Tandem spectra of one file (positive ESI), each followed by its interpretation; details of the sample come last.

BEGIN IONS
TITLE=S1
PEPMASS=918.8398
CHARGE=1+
95.0850 28 C7H11+
97.1006 17 C7H13+
109.1005 16 C8H13+
111.1161 9 C8H15+
121.1005 10 C9H13+
123.1161 12 C9H15+
135.1160 10 C10H15+
149.1314 8 C11H17+
184.0719 6
247.2400 6 C18H31+
265.2506 19 C18H33O+
575.4988 15 C37H67O4+
603.5303 52 C39H71O4+
605.5464 31 C39H73O4+
617.5464 49 C40H73O4+
619.5616 100 C40H75O4+
621.5771 29 C40H77O4+
645.5780 16 C42H77O4+
END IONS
[M+NH4]+ of TG 55:2, C58H108O6 (rule-based lipid annotation). RT = 71.9 min

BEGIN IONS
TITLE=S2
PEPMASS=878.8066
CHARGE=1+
95.0850 30 C7H11+
97.1007 12 C7H13+
109.1007 21 C8H13+
111.1163 10 C8H15+
121.1002 8 C9H13+
123.1161 13 C9H15+
135.1158 10 C10H15+
184.0719 12
239.2352 10 C16H31O+
247.2406 7 C18H31+
265.2508 19 C18H33O+
267.2655 7 C18H35O+
577.5148 99 C37H69O4+
578.5184 29
579.5286 89
603.5372 5
604.5317 15
605.5447 100 C39H73O4+
END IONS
triacylglycerol; TG 52:1; C55H104O6; [M+NH4]+. RT = 72.0 min

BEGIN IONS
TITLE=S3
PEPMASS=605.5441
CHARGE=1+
93.0694 21 C7H9+
95.0851 100 C7H11+
97.1007 42 C7H13+
107.0850 18 C8H11+
109.1006 62 C8H13+
111.0799 4
111.1163 16 C8H15+
121.1005 38 C9H13+
123.1161 23 C9H15+
135.1160 33 C10H15+
137.1315 8 C10H17+
149.1315 13 C11H17+
151.1471 4 C11H19+
163.1470 4 C12H19+
165.1628 3
247.2406 4 C18H31+
265.2511 5 C18H33O+
605.5474 4 C39H73O4+ (precursor)
END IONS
Ion C39H73O4+, likely [M+H-H2O]+ of C39H74O5; structure open. Likely class: Glycerolipids. RT = 72.1 min

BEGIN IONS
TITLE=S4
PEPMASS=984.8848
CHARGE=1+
95.0851 37 C7H11+
97.1008 13 C7H13+
109.1006 21 C8H13+
111.1165 7 C8H15+
121.1005 14 C9H13+
123.1160 14 C9H15+
135.1158 16 C10H15+
137.1318 7 C10H17+
149.1316 9 C11H17+
263.2355 14 C18H31O+
265.2509 18 C18H33O+
349.3436 16 C24H45O+
601.5154 65 C39H69O4+
603.5320 23 C39H71O4+
683.5894 7
685.6080 100 C45H81O4+
687.6233 65 C45H83O4+
711.6093 7
END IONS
Level 3: TG 60:4 | C63H114O6 | [M+NH4]+. RT = 72.2 min

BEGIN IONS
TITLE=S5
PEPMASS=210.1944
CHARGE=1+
96.0803 11 C6H10N+
98.0959 31 C6H12N+
113.1065 12 C6H13N2+ (loss of C6H11N)
136.1116 3
138.1268 46 C9H16N+ (loss of C3H8N2)
148.1110 7
149.1190 10 C10H15N+•
150.0903 13
150.1272 3
151.1221 3
152.1058 4
153.1090 4
153.1376 100 C9H17N2+ (loss of C3H7N)
164.1059 11
168.1012 3
192.1377 6
193.1687 14 C12H21N2+ (loss of NH3)
210.1946 8 C12H24N3+ (precursor)
END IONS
Ion C12H24N3+, likely [M+H]+ of C12H23N3; structure open. RT = 72.2 min

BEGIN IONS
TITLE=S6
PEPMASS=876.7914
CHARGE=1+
95.0851 13 C7H11+
97.1008 7 C7H13+
109.1007 11 C8H13+
111.1164 4 C8H15+
121.1004 8 C9H13+
123.1162 7 C9H15+
135.1161 7 C10H15+
137.1316 3
149.1315 4 C11H17+
239.2353 5 C16H31O+
247.2404 5 C18H31+
265.2510 17 C18H33O+
575.5012 11 C37H67O4+
576.5051 4
577.5152 100 C37H69O4+
579.5269 7
603.5306 51 C39H71O4+
605.5446 5 C39H73O4+
END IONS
Level 3: TG 52:2 | C55H102O6 | [M+NH4]+. RT = 72.3 min

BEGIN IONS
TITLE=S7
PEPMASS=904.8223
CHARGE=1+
577.4756 5
602.6955 4
603.5668 61 C40H75O3+
604.5656 17 C39H74NO3+
605.5353 100 C38H71NO4+•
606.4778 5
607.5293 7 C38H71O5+
631.5468 5
869.8197 2
887.7528 19
END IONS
Composition C57H110NO6+; not identified further. Likely class: Glycerolipids. RT = 72.7 min

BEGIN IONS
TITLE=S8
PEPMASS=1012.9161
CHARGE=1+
95.0850 50 C7H11+
97.1005 22 C7H13+
109.1006 36 C8H13+
111.1161 14 C8H15+
121.1004 24 C9H13+
123.1161 23 C9H15+
135.1159 20 C10H15+
149.1312 16 C11H17+
263.2332 16
265.2514 19 C18H33O+
377.3760 13 C26H49O+
601.5137 69 C39H69O4+
603.5289 31 C39H71O4+
629.5464 31 C41H73O4+
685.6075 21 C45H81O4+
711.6253 15 C47H83O4+
713.6395 100 C47H85O4+
715.6545 80 C47H87O4+
END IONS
Lipid: TG 62:4 (C65H118O6, [M+NH4]+). RT = 72.8 min

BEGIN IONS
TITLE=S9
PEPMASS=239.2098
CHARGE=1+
98.0959 5 C6H12N+
116.9674 5
117.9706 2
124.1114 9 C8H14N+
125.0953 6 C8H13O+
138.1269 7 C9H16N+
139.1109 7 C9H15O+
156.1373 2
164.1422 8 C11H18N+ (loss of C3H9NO)
165.1263 1
178.1579 3 C12H20N+ (loss of C2H7NO)
182.1527 43 C11H20NO+ (loss of C3H7N)
196.0380 3
196.1683 11 C12H22NO+ (loss of C2H5N)
197.0396 6
221.1997 9 C14H25N2+ (loss of H2O)
222.1837 16 C14H24NO+ (loss of NH3)
239.2102 100 C14H27N2O+ (precursor)
END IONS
Ion C14H27N2O+, likely [M+H]+ of C14H26N2O; structure open. RT = 72.9 min

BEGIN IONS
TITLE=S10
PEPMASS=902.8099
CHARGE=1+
93.0693 3
95.0850 15 C7H11+
97.1006 8 C7H13+
107.0850 3
109.1005 12 C8H13+
111.1162 4 C8H15+
121.1003 9 C9H13+
123.1161 5 C9H15+
135.1159 11 C10H15+
137.1318 3
149.1314 5 C11H17+
247.2403 6 C18H31+
263.2350 4
265.2508 19 C18H33O+
339.2868 4 C21H39O3+
601.5153 17 C39H69O4+
603.5302 100 C39H71O4+
605.5453 17 C39H73O4+
END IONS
Lipid: TG 54:3 (C57H104O6, [M+NH4]+). Only the total of carbons and double bonds is known. RT = 72.9 min

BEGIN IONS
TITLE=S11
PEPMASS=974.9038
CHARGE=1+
95.0850 18 C7H11+
97.1010 11 C7H13+
109.1006 16 C8H13+
121.1005 12 C9H13+
123.1172 8
135.1162 10 C10H15+
184.0713 8
265.2501 21 C18H33O+
578.5194 7
592.5411 7
603.5336 17 C39H71O4+
604.5331 36
605.5392 8
606.5488 10
674.6159 15 C44H82O4+•
675.6223 44 C44H83O4+
676.6267 100
702.6490 17 C46H86O4+•
END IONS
triacylglycerol; TG 59:2; C62H116O6; [M+NH4]+. RT = 73.0 min

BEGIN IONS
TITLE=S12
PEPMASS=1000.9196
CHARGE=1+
95.0851 39 C7H11+
97.1006 12 C7H13+
109.1006 27 C8H13+
111.1164 12 C8H15+
121.1005 19 C9H13+
123.1164 16 C9H15+
135.1161 14 C10H15+
137.1332 8
149.1325 7 C11H17+
247.2410 7 C18H31+
263.2360 16 C18H31O+
265.2512 14 C18H33O+
601.5159 85 C39H69O4+
603.5247 10
629.5421 10
673.6118 9 C44H81O4+
701.6398 94 C46H85O4+
703.6566 100 C46H87O4+
END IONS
Level 3: TG 61:3 | C64H118O6 | [M+NH4]+. RT = 73.1 min

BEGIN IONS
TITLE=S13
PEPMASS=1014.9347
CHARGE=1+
95.0851 26 C7H11+
97.1008 18 C7H13+
109.1006 24 C8H13+
111.1159 7 C8H15+
121.1005 13 C9H13+
123.1162 11 C9H15+
135.1160 12 C10H15+
149.1315 8 C11H17+
184.0722 14
265.2505 20 C18H33O+
377.3763 12 C26H49O+
603.5302 58 C39H71O4+
605.5479 12 C39H73O4+
631.5605 24 C41H75O4+
687.6241 21 C45H83O4+
713.6376 18 C47H85O4+
715.6556 100 C47H87O4+
717.6711 9 C47H89O4+
END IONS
Level 3: TG 62:3 | C65H120O6 | [M+NH4]+. RT = 73.2 min

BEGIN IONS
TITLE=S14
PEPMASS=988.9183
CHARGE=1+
95.0851 19 C7H11+
97.1007 10 C7H13+
109.1004 15 C8H13+
111.1163 7 C8H15+
121.1001 6 C9H13+
123.1161 10 C9H15+
135.1159 9 C10H15+
149.1314 5 C11H17+
151.1474 5 C11H19+
265.2498 13
339.2914 5
349.3438 5 C24H45O+
577.5132 11 C37H69O4+
603.5303 32 C39H71O4+
605.5468 31 C39H73O4+
687.6229 28 C45H83O4+
689.6389 100 C45H85O4+
715.6547 11 C47H87O4+
END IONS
Level 3: TG 60:2 | C63H118O6 | [M+NH4]+. RT = 73.2 min

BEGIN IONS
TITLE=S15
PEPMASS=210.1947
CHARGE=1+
96.0803 7 C6H10N+
98.0960 31 C6H12N+
113.1066 10 C6H13N2+ (loss of C6H11N)
136.1110 3
138.1269 46 C9H16N+ (loss of C3H8N2)
148.1113 7
149.1191 8
150.0905 14
150.1273 3
151.1214 2
152.1073 2
153.1093 4
153.1376 100 C9H17N2+ (loss of C3H7N)
164.1060 7
168.1009 3
192.1355 3
193.1687 11 C12H21N2+ (loss of NH3)
210.1949 7 C12H24N3+ (precursor)
END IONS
Ion C12H24N3+, likely [M+H]+ of C12H23N3; structure open. RT = 73.2 min

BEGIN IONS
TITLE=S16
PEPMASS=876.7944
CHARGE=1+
95.0851 18 C7H11+
97.1007 8 C7H13+
109.1005 12 C8H13+
111.1163 3
121.1004 10 C9H13+
123.1162 7 C9H15+
135.1159 9 C10H15+
149.1312 5 C11H17+
239.2351 6 C16H31O+
247.2402 6 C18H31+
265.2509 16 C18H33O+
339.2852 3
575.4998 13 C37H67O4+
576.5036 3
577.5145 100 C37H69O4+
579.5294 8 C37H71O4+
603.5298 62 C39H71O4+
605.5449 5 C39H73O4+
END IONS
Level 3: TG 52:2 | C55H102O6 | [M+NH4]+. RT = 73.4 min

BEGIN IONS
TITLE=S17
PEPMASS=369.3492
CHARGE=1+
95.0851 11 C7H11+
109.1007 13 C8H13+
121.1005 6 C9H13+
123.1162 7 C9H15+
135.1160 17 C10H15+
147.1160 23 C11H15+
149.1315 10 C11H17+
161.1315 22 C12H17+
175.1469 10 C13H19+
189.1625 7 C14H21+
203.1781 7 C15H23+
215.1780 8 C16H23+
233.2248 6 C17H29+
243.2092 9 C18H27+
257.2249 7 C19H29+
259.2405 9 C19H31+
287.2715 6 C21H35+ (loss of C6H10)
369.3494 100 C27H45+ (precursor)
END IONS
Composition C27H45+; not identified further. Likely class: Steroids and steroid derivatives. RT = 73.4 min

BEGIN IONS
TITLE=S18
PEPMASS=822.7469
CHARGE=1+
95.0850 21 C7H11+
97.1006 8 C7H13+
109.1006 17 C8H13+
111.1164 5 C8H15+
121.1006 6 C9H13+
123.1161 9 C9H15+
135.1159 8 C10H15+
137.1316 7 C10H17+
184.0720 16
211.2039 5 C14H27O+
237.2195 6 C16H29O+
239.2353 12 C16H31O+
265.2510 7 C18H33O+
313.2719 3
523.4685 35 C33H63O4+
549.4841 100 C35H65O4+
551.4988 32 C35H67O4+
577.5147 37 C37H69O4+
END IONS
Lipid: TG 48:1 (C51H96O6, [M+NH4]+). RT = 73.5 min

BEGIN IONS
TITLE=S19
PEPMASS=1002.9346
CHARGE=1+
95.0849 17 C7H11+
97.1007 11 C7H13+
109.1005 14 C8H13+
111.1165 12 C8H15+
121.1002 10 C9H13+
123.1171 8 C9H15+
135.1163 5 C10H15+
149.1314 5 C11H17+
184.0704 5
265.2500 22 C18H33O+
577.5190 5
603.5310 54 C39H71O4+
605.5501 6
617.5543 5
701.6354 11
703.6570 100 C46H87O4+
705.6686 10 C46H89O4+
1002.9307 8 C64H124NO6+ (precursor)
END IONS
triacylglycerol; TG 61:2; C64H120O6; [M+NH4]+. RT = 73.5 min

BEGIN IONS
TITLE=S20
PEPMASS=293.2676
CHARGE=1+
98.0959 41 C6H12N+
113.1066 5 C6H13N2+
124.1114 55 C8H14N+
138.1269 100 C9H16N+
139.1222 20 C8H15N2+
141.1375 4
153.1376 53 C9H17N2+
164.1423 90 C11H18N+
165.1374 6 C10H17N2+
178.1579 56 C12H20N+
179.1530 21 C11H19N2+
181.1686 8 C11H21N2+
193.1686 17 C12H21N2+
204.1734 7 C14H22N+ (loss of C3H11N3)
221.1997 20 C14H25N2+ (loss of C3H8N2)
236.2107 43 C14H26N3+ (loss of C3H7N)
250.2259 16 C15H28N3+ (loss of C2H5N)
276.2425 13 C17H30N3+ (loss of NH3)
END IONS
Ion C17H33N4+, likely [M+H]+ of C17H32N4; structure open. RT = 73.5 min

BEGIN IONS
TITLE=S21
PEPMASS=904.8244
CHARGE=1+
95.0851 16 C7H11+
97.1007 10 C7H13+
109.1007 12 C8H13+
111.1164 5 C8H15+
121.1005 10 C9H13+
123.1161 7 C9H15+
135.1160 8 C10H15+
137.1320 4
149.1315 5 C11H17+
184.0717 6
247.2403 6 C18H31+
265.2510 18 C18H33O+
577.5161 5 C37H69O4+
603.5304 57 C39H71O4+
604.5343 15
605.5454 100 C39H73O4+
607.5609 6 C39H75O4+
631.5609 5 C41H75O4+
END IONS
[M+NH4]+ of TG 54:2, C57H106O6 (rule-based lipid annotation). RT = 73.7 min

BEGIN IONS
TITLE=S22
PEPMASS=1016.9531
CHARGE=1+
95.0851 18 C7H11+
97.1008 13 C7H13+
109.1008 15 C8H13+
111.1162 8 C8H15+
121.1004 11 C9H13+
123.1162 9 C9H15+
135.1159 7 C10H15+
137.1311 4 C10H17+
149.1320 6 C11H17+
247.2401 6 C18H31+
265.2505 16 C18H33O+
603.5305 40 C39H71O4+
605.5464 14 C39H73O4+
631.5625 12 C41H75O4+
689.6401 17 C45H85O4+
715.6573 24 C47H87O4+
717.6699 100 C47H89O4+
743.6808 7
END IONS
Level 3: TG 62:2 | C65H122O6 | [M+NH4]+. RT = 73.8 min

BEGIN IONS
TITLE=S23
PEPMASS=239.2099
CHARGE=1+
98.0959 5 C6H12N+
116.9674 6
117.9706 2
124.1114 9 C8H14N+
125.0954 5 C8H13O+
138.1269 7 C9H16N+
139.1109 7 C9H15O+
156.1373 1
164.1423 8 C11H18N+ (loss of C3H9NO)
165.1265 1
178.1580 3 C12H20N+ (loss of C2H7NO)
182.1527 41 C11H20NO+ (loss of C3H7N)
196.0382 4
196.1683 10 C12H22NO+ (loss of C2H5N)
197.0396 8
221.1999 9 C14H25N2+ (loss of H2O)
222.1839 15 C14H24NO+ (loss of NH3)
239.2102 100 C14H27N2O+ (precursor)
END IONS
Ion C14H27N2O+, likely [M+H]+ of C14H26N2O; structure open. RT = 73.9 min

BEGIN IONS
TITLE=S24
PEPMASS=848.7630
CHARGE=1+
95.0851 21 C7H11+
97.1008 11 C7H13+
109.1007 18 C8H13+
111.1163 5 C8H15+
121.1004 9 C9H13+
123.1163 12 C9H15+
135.1158 8 C10H15+
137.1314 5 C10H17+
184.0723 12
237.2204 9 C16H29O+
239.2355 13 C16H31O+
263.2348 5 C18H31O+
265.2508 12 C18H33O+
549.4843 56 C35H65O4+
551.4996 31 C35H67O4+
575.4999 100 C37H67O4+
577.5153 43 C37H69O4+
603.5288 8 C39H71O4+
END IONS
[M+NH4]+ of TG 50:2, C53H98O6 (rule-based lipid annotation). Sum composition; the individual chains are not resolved. RT = 74.1 min

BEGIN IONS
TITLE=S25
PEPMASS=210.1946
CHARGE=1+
96.0804 4 C6H10N+
98.0960 35 C6H12N+
113.1067 14 C6H13N2+ (loss of C6H11N)
136.1109 2
138.1269 59 C9H16N+ (loss of C3H8N2)
148.1109 5
149.1189 8
150.0905 12
150.1261 4
152.1054 2
153.1094 3
153.1377 100 C9H17N2+ (loss of C3H7N)
164.1058 6
168.1006 2
192.1370 3
193.1431 2
193.1686 10 C12H21N2+ (loss of NH3)
210.1955 18 C12H24N3+ (precursor)
END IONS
Ion C12H24N3+, likely [M+H]+ of C12H23N3; structure open. RT = 74.3 min

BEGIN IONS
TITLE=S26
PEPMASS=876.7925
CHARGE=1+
95.0851 20 C7H11+
97.1008 9 C7H13+
109.1006 16 C8H13+
111.1163 6 C8H15+
121.1005 10 C9H13+
123.1162 9 C9H15+
135.1162 10 C10H15+
137.1313 4
149.1317 6 C11H17+
239.2349 7 C16H31O+
247.2402 7 C18H31+
265.2509 20 C18H33O+
575.5007 14 C37H67O4+
576.5068 4
577.5150 100 C37H69O4+
579.5267 8
603.5304 59 C39H71O4+
605.5449 5 C39H73O4+
END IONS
triacylglycerol; TG 52:2; C55H102O6; [M+NH4]+. RT = 74.4 min

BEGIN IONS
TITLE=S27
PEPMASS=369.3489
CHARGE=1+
95.0851 17 C7H11+
109.1006 23 C8H13+
121.1005 12 C9H13+
123.1161 14 C9H15+
133.1005 9 C10H13+
135.1160 28 C10H15+
147.1159 37 C11H15+
149.1315 15 C11H17+
161.1315 34 C12H17+
163.1471 8 C12H19+
175.1469 17 C13H19+
189.1625 10 C14H21+
203.1780 10 C15H23+
215.1779 13 C16H23+
243.2091 11 C18H27+
257.2248 9 C19H29+
259.2403 14 C19H31+
369.3491 100 C27H45+ (precursor)
END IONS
Composition C27H45+; not identified further. Likely class: Steroids and steroid derivatives. RT = 74.5 min

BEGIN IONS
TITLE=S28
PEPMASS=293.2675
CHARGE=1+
98.0959 31 C6H12N+
124.1114 54 C8H14N+
138.1269 100 C9H16N+
139.1221 17 C8H15N2+
141.1380 5 C8H17N2+
153.1376 50 C9H17N2+
164.1423 88 C11H18N+
165.1375 5 C10H17N2+
178.1579 54 C12H20N+
179.1530 18 C11H19N2+
181.1684 9 C11H21N2+
193.1685 12 C12H21N2+
204.1734 8 C14H22N+ (loss of C3H11N3)
221.1997 31 C14H25N2+ (loss of C3H8N2)
236.2106 62 C14H26N3+ (loss of C3H7N)
250.2262 24 C15H28N3+ (loss of C2H5N)
276.2417 16 C17H30N3+ (loss of NH3)
293.2700 37 C17H33N4+ (precursor)
END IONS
Ion C17H33N4+, likely [M+H]+ of C17H32N4; structure open. RT = 74.6 min

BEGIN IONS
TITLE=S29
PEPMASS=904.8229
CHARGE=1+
95.0850 16 C7H11+
97.1006 8 C7H13+
109.1006 11 C8H13+
111.1164 4
121.1005 10 C9H13+
123.1161 8 C9H15+
135.1158 9 C10H15+
149.1313 6 C11H17+
184.0719 19
247.2401 7 C18H31+
265.2507 16 C18H33O+
339.2874 4
577.5134 5 C37H69O4+
603.5302 60 C39H71O4+
604.5342 14
605.5450 100 C39H73O4+
607.5586 6
631.5600 4
END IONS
Level 3: TG 54:2 | C57H106O6 | [M+NH4]+. RT = 74.8 min

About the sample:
Organism: Mus musculus
Study design: Lipidomics of mouse lungs during normal postnatal development, comparing post-natal day 7, day 14 and adult animals. Lipid fractions from a modified Folch extraction were analysed by LC-MS/MS.
Material: lung
Method: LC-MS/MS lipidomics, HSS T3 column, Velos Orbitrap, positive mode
Strain: C57BL/6J
Data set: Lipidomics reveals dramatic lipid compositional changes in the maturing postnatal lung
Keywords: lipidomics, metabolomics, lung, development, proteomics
